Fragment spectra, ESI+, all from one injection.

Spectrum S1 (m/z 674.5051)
55.0672, 4
57.0341, 7 "C3H5O+"
59.0498, 100 "C3H7O+"
66.9130, 4
74.0971, 43
117.0912, 28 "C6H13O2+"
125.0704, 5
175.1324, 7 "C9H19O3+"
183.1616, 16
-> Composition C33H72NO12+; not identified further. Class: Organooxygen compounds. Confidence 0.97. Retention time: 537 s.

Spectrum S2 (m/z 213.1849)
67.0549, 22 "C5H7+"
69.0705, 25 "C5H9+"
71.0498, 22 "C4H7O+"
81.0704, 71 "C6H9+"
83.0861, 23 "C6H11+"
93.0704, 23 "C7H9+"
95.0860, 100 "C7H11+"
107.0858, 23 "C8H11+"
121.1014, 31
213.1848, 75 "C13H25O2+ precursor"
-> C13H25O2+; most likely C13H24O2 as [M+H]+. No structure assigned. Confidence 0.91. Retention time: 538 s.

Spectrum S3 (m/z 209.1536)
57.0706, 13 "C4H9+"
83.0860, 3 "C6H11+"
107.0857, 4 "C8H11+"
117.9595, 4
125.0960, 3 "C8H13O+ loss of C5H8O"
153.0909, 12 "C9H13O2+ loss of C4H8"
163.1479, 3 "C12H19+ loss of CH2O2"
166.0778, 3
181.1008, 4
209.1535, 100 "C13H21O2+ precursor"
-> Composition C13H21O2+; not identified further. Confidence 1.00. Retention time: 542 s.

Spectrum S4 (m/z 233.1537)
81.0703, 9 "C6H9+"
105.0699, 7 "C8H9+"
131.0855, 8 "C10H11+"
145.1011, 9 "C11H13+ loss of C4H8O2"
151.0753, 100 "C9H11O2+ loss of C6H10"
173.1319, 11
187.1115, 9 "C13H15O+ loss of C2H6O"
187.1478, 9 "C14H19+ loss of CH2O2"
215.1431, 11 "C15H19O+ loss of H2O"
233.1535, 25 "C15H21O2+ precursor"
-> Composition C15H21O2+; not identified further. Confidence 1.00. Retention time: 547 s.
Possible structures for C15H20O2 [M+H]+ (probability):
Helenine, C=C1C(=O)OC2CC3(C)CCCC(C)C3=CC12: 28%
something else: 72%

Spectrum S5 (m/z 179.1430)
95.0860, 46 "C7H11+ loss of C5H8O"
107.0859, 11 "C8H11+ loss of C4H8O"
121.1015, 21 "C9H13+ loss of C3H6O"
135.1170, 17 "C10H15+ loss of C2H4O"
137.0962, 99 "C9H13O+ loss of C3H6"
137.1325, 62 "C10H17+ loss of C2H2O"
137.9227, 13
155.9337, 23
155.9746, 26
179.1431, 100 "C12H19O+ precursor"
-> Composition C12H19O+; not identified further. Confidence 1.00. Retention time: 551 s.

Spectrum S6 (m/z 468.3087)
57.0705, 4
60.0814, 8 "C3H10N+"
74.0970, 13 "C4H12N+"
86.0969, 25 "C5H12N+"
104.1073, 75 "C5H14NO+"
124.9999, 8 "C2H6O4P+"
184.0733, 100 "C5H15NO4P+"
285.2425, 4
450.2955, 4
468.3060, 6 "C22H47NO7P+ precursor"
-> Lipid: LPC 14:0 (C22H46NO7P, [M+H]+). Retention time: 551 s.

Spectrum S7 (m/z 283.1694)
57.0708, 4
67.0547, 5 "C5H7+"
95.0854, 4 "C7H11+"
109.1013, 9 "C8H13+"
117.0704, 15 "C9H9+"
137.0962, 81 "C9H13O+"
145.0649, 100 "C10H9O+"
183.1011, 6
231.8992, 5
283.1691, 15 "C19H23O2+ precursor"
-> C19H23O2+; most likely C19H22O2 as [M+H]+. No structure assigned. Confidence 0.89. Retention time: 552 s.

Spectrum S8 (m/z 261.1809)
59.0373, 34
72.0450, 100 "C3H6NO+"
86.0605, 27 "C4H8NO+"
98.0732, 20
100.0761, 12 "C5H10NO+"
114.0915, 18 "C6H12NO+"
128.1071, 45 "C7H14NO+"
142.1227, 39 "C8H16NO+"
156.1382, 10 "C9H18NO+"
185.1778, 21
-> C12H25N2O4+; most likely C12H24N2O4 as [M+H]+. No structure assigned. Confidence 0.90. Retention time: 553 s.

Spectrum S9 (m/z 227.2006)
69.0706, 92 "C5H9+"
83.0861, 35 "C6H11+"
95.0860, 95 "C7H11+"
107.0859, 35 "C8H11+"
109.1016, 100 "C8H13+"
121.1015, 46 "C9H13+"
123.1170, 36 "C9H15+"
135.1169, 38
149.1325, 43 "C11H17+ loss of C3H10O2"
151.1482, 69 "C11H19+ loss of C3H8O2"
-> C14H27O2+; most likely C14H26O2 as [M+H]+. No structure assigned. Confidence 0.95. Retention time: 554 s.

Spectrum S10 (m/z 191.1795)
69.0706, 41 "C5H9+"
83.0862, 36 "C6H11+"
93.0702, 29 "C7H9+ loss of C7H14"
95.0860, 44 "C7H11+ loss of C7H12"
107.0860, 61 "C8H11+ loss of C6H12"
109.1015, 33 "C8H13+ loss of C6H10"
121.1014, 90 "C9H13+ loss of C5H10"
135.1170, 100 "C10H15+ loss of C4H8"
149.1329, 26 "C11H17+ loss of C3H6"
191.1794, 79 "C14H23+ precursor"
-> Composition C14H23+; not identified further. Confidence 1.00. Retention time: 554 s.

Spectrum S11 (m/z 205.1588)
107.0861, 18 "C8H11+ loss of C6H10O"
113.9639, 38
123.0806, 100 "C8H11O+ loss of C6H10"
131.9744, 23
149.0961, 23 "C10H13O+ loss of C4H8"
149.1327, 18 "C11H17+ loss of C3H4O"
159.1169, 13 "C12H15+ loss of C2H6O"
163.1121, 18 "C11H15O+ loss of C3H6"
187.1113, 12
205.1586, 60 "C14H21O+ precursor"
-> Composition C14H21O+; not identified further. Confidence 1.00. Retention time: 555 s.

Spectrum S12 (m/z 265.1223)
57.0706, 90 "C4H9+"
80.9482, 5
191.1065, 7
208.0882, 35 "C15H12O+•"
209.1167, 12
219.1735, 11
221.7644, 9
222.1038, 81 "C16H14O+•"
237.1275, 100 "C17H17O+ loss of CO"
265.1222, 6 "C18H17O2+ precursor"
-> Composition C18H17O2+; not identified further. Confidence 0.99. Retention time: 559 s.

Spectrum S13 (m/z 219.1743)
105.0702, 4 "C8H9+"
119.0856, 6 "C9H11+"
131.0856, 4 "C10H11+ loss of C5H12O"
133.1012, 5 "C10H13+ loss of C5H10O"
161.1322, 4 "C12H17+ loss of C3H6O"
173.1323, 7 "C13H17+ loss of C2H6O"
175.1486, 4 "C13H19+ loss of C2H4O"
201.1278, 4
203.1431, 27 "C14H19O+ loss of CH4"
219.1739, 100 "C15H23O+ precursor"
-> Composition C15H23O+; not identified further. Confidence 1.00. Retention time: 560 s.

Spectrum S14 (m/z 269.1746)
57.0705, 16 "C4H9+"
109.1014, 28 "C8H13+"
135.0804, 15 "C9H11O+"
137.0960, 13 "C9H13O+"
139.0753, 18 "C8H11O2+"
149.1324, 18 "C11H17+"
151.1480, 18 "C11H19+"
167.1429, 13 "C11H19O+"
191.1429, 10 "C13H19O+ loss of C2H6O3"
195.1378, 100 "C12H19O2+ loss of C3H6O2"
-> C15H25O4+; most likely C15H24O4 as [M+H]+. No structure assigned. Confidence 0.91. Retention time: 563 s.

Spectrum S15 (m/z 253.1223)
57.0705, 11 "C4H9+"
95.0859, 11 "C7H11+"
98.9844, 15
121.1014, 7 "C9H13+"
147.1167, 8
175.0753, 99 "C11H11O2+ loss of C6H6"
207.0797, 14
207.1162, 7
235.1117, 100 "C17H15O+ loss of H2O"
253.1224, 47 "C17H17O2+ precursor"
-> C17H17O2+; most likely C17H16O2 as [M+H]+. No structure assigned. Confidence 0.95. Retention time: 565 s.

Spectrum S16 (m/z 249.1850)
59.0498, 28 "C3H7O+"
69.0705, 35 "C5H9+"
107.0859, 31 "C8H11+"
133.1014, 37 "C10H13+"
147.1169, 32 "C11H15+"
163.1483, 32 "C12H19+ loss of C4H6O2"
203.1797, 29 "C15H23+ loss of CH2O2"
213.1635, 66 "C16H21+ loss of 2 H2O"
231.1742, 43 "C16H23O+ loss of H2O"
249.1848, 100 "C16H25O2+ precursor"
-> Composition C16H25O2+; not identified further. Confidence 1.00. Retention time: 567 s.

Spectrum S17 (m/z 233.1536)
111.0444, 100 "C6H7O2+"
129.0547, 16
131.0856, 6 "C10H11+"
145.1013, 11 "C11H13+ loss of C4H8O2"
149.0960, 26 "C10H13O+ loss of C5H8O"
151.0753, 13 "C9H11O2+ loss of C6H10"
173.1323, 8 "C13H17+ loss of C2H4O2"
205.1591, 15 "C14H21O+ loss of CO"
215.1435, 13 "C15H19O+ loss of H2O"
233.1535, 46 "C15H21O2+ precursor"
-> Composition C15H21O2+; not identified further. Confidence 1.00. Retention time: 568 s.

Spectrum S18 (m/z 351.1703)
67.0550, 5 "C5H7+"
74.0968, 7 "C4H12N+"
75.1004, 7
80.9484, 7
81.0702, 7 "C6H9+"
107.0859, 7 "C8H11+"
109.1015, 7 "C8H13+"
181.0648, 100 "C13H9O+"
220.2510, 6
303.3226, 7
-> Composition C21H23N2O3+; not identified further. Confidence 0.99. Retention time: 570 s.

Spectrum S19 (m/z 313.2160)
105.0338, 100 "C7H5O+"
147.1168, 26 "C11H15+"
157.1009, 11 "C12H13+"
169.1014, 24 "C13H13+"
171.1163, 11 "C13H15+"
197.1319, 11
211.1476, 25
220.9332, 12
225.1635, 19 "C17H21+ loss of C4H8O2"
267.2102, 29
-> Composition C21H29O2+; not identified further. Confidence 1.00. Retention time: 570 s.

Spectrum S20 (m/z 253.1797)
57.0705, 41 "C4H9+"
95.0496, 6 "C6H7O+"
97.0288, 18 "C5H5O2+"
99.0444, 6 "C5H7O2+"
105.0338, 5 "C7H5O+"
123.0442, 14 "C7H7O2+"
141.0545, 74 "C7H9O3+"
151.1116, 6 "C10H15O+"
179.1065, 31 "C11H15O2+ loss of C4H10O"
197.1171, 100 "C11H17O3+ loss of C4H8"
-> C15H25O3+; most likely C15H24O3 as [M+H]+. No structure assigned. Confidence 0.95. Retention time: 570 s.
Possible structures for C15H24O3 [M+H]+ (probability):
5,7-ditert-butyl-8-oxabicyclo[3.2.1]octane-3,6-dione, CC(C)(C)C1C(=O)C2(C(C)(C)C)CC(=O)CC1O2: 9%
CC(C)(C)CC(=O)C=CC=CC(=O)OC(C)(C)C (in silico): 4%
something else: 87%

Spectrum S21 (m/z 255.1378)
91.0547, 21 "C7H7+"
105.0338, 100 "C7H5O+"
115.0544, 20 "C9H7+"
159.0804, 18 "C11H11O+ loss of C6H8O"
194.1088, 20 "C15H14+•"
209.1326, 38 "C16H17+ loss of CH2O2"
222.1039, 39 "C16H14O+•"
227.1431, 12 "C16H19O+ loss of CO"
237.1273, 20 "C17H17O+ loss of H2O"
255.1394, 16 "C17H19O2+ precursor"
-> Composition C17H19O2+; not identified further. Confidence 1.00. Retention time: 572 s.

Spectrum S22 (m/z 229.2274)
57.0705, 28 "C4H9+"
74.0969, 10 "C4H12N+"
130.1590, 100 "C8H20N+ loss of C5H9NO"
143.0857, 7
145.1012, 6
159.1158, 6
183.1168, 10
185.1326, 6
187.1120, 6
211.1111, 12
-> C13H29N2O+; most likely C13H28N2O as [M+H]+. No structure assigned. Confidence 0.97. Retention time: 575 s.

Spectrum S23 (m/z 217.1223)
119.0855, 26 "C9H11+ loss of C5H6O2"
133.1010, 24 "C10H13+ loss of C4H4O2"
147.0801, 23 "C10H11O+ loss of C4H6O"
157.1010, 26 "C12H13+ loss of C2H4O2"
161.0954, 26
171.1169, 41 "C13H15+ loss of CH2O2"
175.1113, 25 "C12H15O+ loss of C2H2O"
189.1272, 21 "C13H17O+ loss of CO"
202.0981, 19
217.1234, 100 "C14H17O2+ precursor"
-> Composition C14H17O2+; not identified further. Confidence 1.00. Retention time: 579 s.

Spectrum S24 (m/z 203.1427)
69.0705, 40 "C5H9+"
95.0496, 24 "C6H7O+"
105.0702, 20 "C8H9+ loss of C6H10O"
119.0857, 27 "C9H11+ loss of C5H8O"
143.0855, 20 "C11H11+ loss of C3H8O"
145.1013, 21 "C11H13+ loss of C3H6O"
157.1012, 37 "C12H13+ loss of C2H6O"
159.1168, 29 "C12H15+ loss of C2H4O"
185.1324, 32 "C14H17+ loss of H2O"
203.1430, 100 "C14H19O+ precursor"
-> Composition C14H19O+; not identified further. Confidence 1.00. Retention time: 581 s.

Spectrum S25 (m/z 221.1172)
57.0706, 70 "C4H9+"
119.0493, 5 "C8H7O+"
147.0440, 100 "C9H7O2+ loss of C4H10O"
165.0546, 33 "C9H9O3+ loss of C4H8"
203.1066, 13 "C13H15O2+ loss of H2O"
218.9073, 3
-> C13H17O3+; most likely C13H16O3 as [M+H]+. No structure assigned. Class: Cinnamic acids and derivatives. Confidence 1.00. Retention time: 582 s.
Possible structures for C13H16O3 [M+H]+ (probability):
3-(3-tert-butyl-4-hydroxyphenyl)prop-2-enoic acid, CC(C)(C)c1cc(C=CC(=O)O)ccc1O: 47%
3-(4-butoxyphenyl)prop-2-enoic acid, CCCCOc1ccc(C=CC(=O)O)cc1: 6%
3-(5-tert-butyl-2-hydroxyphenyl)prop-2-enoic acid, CC(C)(C)c1ccc(O)c(C=CC(=O)O)c1: 5%
3-[4-(2-methylpropoxy)phenyl]prop-2-enoic acid, CC(C)COc1ccc(C=CC(=O)O)cc1: 4%
something else: 38%

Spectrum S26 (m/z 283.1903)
57.0706, 14 "C4H9+"
95.0860, 8 "C7H11+"
109.1015, 26 "C8H13+"
135.0805, 14 "C9H11O+"
137.0961, 10 "C9H13O+"
139.0753, 17 "C8H11O2+"
149.1325, 18 "C11H17+"
151.1481, 17 "C11H19+"
167.1430, 13 "C11H19O+"
195.1379, 100 "C12H19O2+ loss of C4H8O2"
-> C16H27O4+; most likely C16H26O4 as [M+H]+. No structure assigned. Confidence 0.95. Retention time: 583 s.

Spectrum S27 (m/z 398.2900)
57.0705, 11 "C4H9+"
74.0970, 100 "C4H12N+"
221.8923, 11
-> Composition C22H40NO5+; not identified further. Confidence 0.96. Retention time: 584 s.

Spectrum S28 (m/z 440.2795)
57.0707, 6 "C4H9+"
74.0970, 56 "C4H12N+"
218.7662, 26
303.3275, 9
326.1755, 8 "C20H24NO3+"
380.2586, 100 "C25H34NO2+ loss of C2H4O2"
382.2380, 58 "C24H32NO3+ loss of C3H6O"
382.2888, 8
383.2466, 10
422.2655, 7
-> Formula only (level 4): C27H37NO4, [M+H]+. Retention time: 585 s.

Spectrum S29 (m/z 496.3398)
57.0705, 4
60.0815, 9 "C3H10N+"
74.0970, 30 "C4H12N+"
86.0968, 21 "C5H12N+"
104.1073, 80 "C5H14NO+"
124.9998, 8 "C2H6O4P+"
184.0733, 100 "C5H15NO4P+"
313.2743, 3
478.3257, 5
496.3384, 7 "C24H51NO7P+ precursor"
-> Lipid: LPC 16:0 (C24H50NO7P, [M+H]+). Retention time: 587 s.

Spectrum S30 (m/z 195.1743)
57.0706, 38 "C4H9+"
83.0496, 3
139.1117, 100 "C9H15O+ loss of C4H8"
195.1743, 41 "C13H23O+ precursor"
-> C13H23O+; most likely C13H22O as [M+H]+. No structure assigned. Confidence 0.91. Retention time: 589 s.

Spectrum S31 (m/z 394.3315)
57.0705, 11 "C4H9+"
74.0970, 100 "C4H12N+"
95.1160, 2
191.1350, 3
218.8494, 10
237.9955, 2
244.0740, 3
303.3275, 3
388.3696, 2
-> Composition C24H44NO3+; not identified further. Confidence 0.98. Retention time: 593 s.

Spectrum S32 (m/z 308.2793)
57.0706, 27 "C4H9+"
71.0864, 24 "C5H11+"
74.0971, 4
85.1015, 16 "C6H13+"
89.0602, 100
107.0702, 5 "C4H11O3+"
133.0859, 14
151.0964, 51 "C6H15O4+"
222.2786, 7
303.1197, 4
-> C16H38NO4+; most likely C16H34O4 as [M+NH4]+. No structure assigned. Confidence 0.96. Retention time: 595 s.
Possible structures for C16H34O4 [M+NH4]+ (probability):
2-[2-(2-decoxyethoxy)ethoxy]ethanol, CCCCCCCCCCOCCOCCOCCO: 49%
2-[2-[2-(8-methylnonoxy)ethoxy]ethoxy]ethanol, CC(C)CCCCCCCOCCOCCOCCO: 14%
2-[2-[2-(3-methylnonoxy)ethoxy]ethoxy]ethanol, CCCCCCC(C)CCOCCOCCOCCO: 6%
2-[2-[2-(7-methylnonoxy)ethoxy]ethoxy]ethanol, CCC(C)CCCCCCOCCOCCOCCO: 4%
something else: 27%

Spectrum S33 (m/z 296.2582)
67.0549, 61 "C5H7+"
69.0705, 94 "C5H9+"
81.0704, 75 "C6H9+"
83.0860, 49 "C6H11+"
93.0702, 45 "C7H9+"
95.0860, 71 "C7H11+"
107.0859, 46 "C8H11+"
135.1169, 54 "C10H15+"
153.1275, 100 "C10H17O+"
279.2320, 61 "C18H31O2+ loss of NH3"
-> Composition C18H34NO2+; not identified further. Confidence 1.00. Retention time: 597 s.

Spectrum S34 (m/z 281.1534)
119.0855, 2
133.0647, 3
175.0753, 100 "C11H11O2+"
207.0806, 3
235.1118, 7 "C17H15O+ loss of C2H6O"
248.1196, 4
263.1429, 68 "C19H19O+ loss of H2O"
281.1535, 20 "C19H21O2+ precursor"
-> C19H21O2+; most likely C19H20O2 as [M+H]+. No structure assigned. Confidence 0.84. Retention time: 598 s.

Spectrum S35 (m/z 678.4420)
57.0706, 44 "C4H9+"
87.0446, 42 "C4H7O2+"
89.0603, 23 "C4H9O2+"
103.0394, 100 "C4H7O3+"
121.0648, 16 "C8H9O+"
131.0708, 12 "C6H11O3+"
133.0857, 11 "C6H13O3+"
147.0650, 10 "C6H11O4+"
233.1900, 19 "C16H25O+"
277.2162, 21 "C18H29O2+"
-> C34H64NO12+; most likely C34H60O12 as [M+NH4]+. No structure assigned. Confidence 0.98. Retention time: 600 s.
Possible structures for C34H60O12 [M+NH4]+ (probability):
CC(C)(C)CC(C)(C)c1ccc(OCCOCCOCCOCCOCCOCCOCCOCCOCCOCC(=O)O)cc1 (in silico): 13%
CCCCCCCCc1ccc(OCCOCCOCCOCCOCCOCCOCCOCCOCCOCC(=O)O)cc1: 9%
something else: 78%

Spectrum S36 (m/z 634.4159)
57.0706, 48 "C4H9+"
87.0445, 49 "C4H7O2+"
89.0601, 19 "C4H9O2+"
103.0393, 100 "C4H7O3+"
121.0652, 16 "C8H9O+"
131.0705, 12 "C6H11O3+"
133.0862, 11 "C6H13O3+"
147.0778, 10
233.1899, 20 "C16H25O+"
277.2162, 19 "C18H29O2+"
-> C32H60NO11+; most likely C32H56O11 as [M+NH4]+. No structure assigned. Confidence 0.98. Retention time: 601 s.
Possible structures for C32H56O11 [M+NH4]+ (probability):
CC(C)(C)CC(C)(C)c1ccc(OCCOCCOCCOCCOCCOCCOCCOCCOCC(=O)O)cc1 (in silico): 9%
CCCCCCCCc1ccccc1OCCOCCOCCOCCOCCOCCOCCOCCOCC(=O)O: 6%
CCCCCCCCc1ccc(OCCOCCOCCOCCOCCOCCOCCOCCOCC(=O)O)cc1: 3%
something else: 82%

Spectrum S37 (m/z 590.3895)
57.0706, 58 "C4H9+"
87.0445, 57 "C4H7O2+"
89.0603, 22 "C4H9O2+"
103.0394, 100 "C4H7O3+"
121.0648, 18 "C8H9O+"
131.0702, 14 "C6H11O3+"
147.0804, 11 "C10H11O+"
165.0910, 13 "C10H13O2+"
233.1898, 22 "C16H25O+"
277.2158, 20
-> C30H56NO10+; most likely C30H52O10 as [M+NH4]+. No structure assigned. Confidence 0.95. Retention time: 602 s.
Possible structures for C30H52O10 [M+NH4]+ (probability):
CC(C)(C)CC(C)(C)c1ccc(OCCOCCOCCOCCOCCOCCOCCOCC(=O)O)cc1 (in silico): 19%
CCCCCCCCc1ccc(OCCOCCOCCOCCOCCOCCOCCOCC(=O)O)cc1: 8%
something else: 73%

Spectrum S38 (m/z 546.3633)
57.0706, 47 "C4H9+"
74.0970, 22
87.0446, 59 "C4H7O2+"
89.0601, 16 "C4H9O2+"
103.0393, 100 "C4H7O3+"
121.0650, 23 "C8H9O+"
131.0702, 27 "C6H11O3+"
165.0908, 16 "C10H13O2+"
233.1900, 14 "C16H25O+"
277.2157, 18
-> Composition C28H52NO9+; not identified further. Confidence 1.00. Retention time: 603 s.

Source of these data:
Source given for the study: environmental samples
Instrument: Q Exactive
Setting: shipboard incubation experiment
Method: LC-MS/MS positive mode, Q Exactive
Material: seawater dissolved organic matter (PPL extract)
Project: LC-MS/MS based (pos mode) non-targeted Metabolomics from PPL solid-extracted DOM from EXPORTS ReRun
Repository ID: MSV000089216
